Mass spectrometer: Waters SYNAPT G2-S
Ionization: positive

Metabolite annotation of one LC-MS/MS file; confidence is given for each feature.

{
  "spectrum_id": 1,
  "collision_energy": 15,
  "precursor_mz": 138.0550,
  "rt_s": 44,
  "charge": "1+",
  "peak_list": [[138.0552, 999, "C7H8NO2+ (precursor)"], [110.0604, 110, "C6H8NO+ (CO lost)"], [136.0390, 75], [123.0512, 20]]
}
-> Composition C7H8NO2+; not identified further. Estimated probability 0.91.

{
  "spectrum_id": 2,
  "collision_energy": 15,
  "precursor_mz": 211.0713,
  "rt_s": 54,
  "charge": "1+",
  "peak_list": [[165.0651, 999, "C8H9N2O2+ (CH2O2 lost)"], [109.0526, 512], [207.2101, 207], [138.0561, 200, "C7H8NO2+ (C2H3NO2 lost)"], [141.0393, 200], [152.0101, 185], [120.0450, 177, "C7H6NO+ (C2H5NO3 lost)"], [114.0623, 147], [126.0288, 135], [107.0602, 117, "C6H7N2+ (C3H4O4 lost)"], [169.1090, 117], [150.0376, 109], [169.0323, 102], [171.0763, 92], [149.0714, 90, "C8H9N2O+ (CH2O3 lost)"], [143.0012, 90], [137.0392, 87], [170.0394, 87], [124.0411, 83], [151.0917, 79], [197.0081, 79], [170.0749, 68]]
}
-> Composition C9H11N2O4+; not identified further. Estimated probability 0.90.

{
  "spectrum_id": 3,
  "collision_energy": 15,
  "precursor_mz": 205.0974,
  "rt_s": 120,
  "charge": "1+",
  "peak_list": [[118.0651, 999, "C8H8N+ (piece *c1c[nH]c2ccccc12)"], [146.0607, 664, "C9H8NO+ (C2H5NO lost)"], [144.0817, 377, "C10H10N+ (CH3NO2 lost)"], [115.0546, 333, "C9H7+ (C2H6N2O2 lost)"], [143.0728, 287], [132.0816, 274, "C9H10N+ (piece *Cc1c[nH]c2ccccc12)"], [170.0598, 139, "C11H8NO+ (H2O + NH3 lost)"], [130.0655, 135, "C9H8N+ indolylmethyl (quinolinium)"], [117.0570, 132], [188.0712, 121, "C11H10NO2+ (NH3 lost)"], [142.0652, 121, "C10H8N+ (CH5NO2 lost)"], [159.0922, 120, "C10H11N2+ tryptophan immonium"], [119.0696, 107], [145.0845, 75], [147.0621, 61], [133.0834, 57], [117.0710, 53, "C9H9+ (C2H4N2O2 lost)"], [142.0693, 44], [127.0543, 43, "C10H7+ (CH6N2O2 lost)"], [131.0485, 29], [158.0831, 28], [141.0582, 21]]
}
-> C11H12N2O2, seen as [M+H]+. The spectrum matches Tryptophan, c1ccc2c(CC(N)C(=O)O)c[nH]c2c1 (MSI level 2).
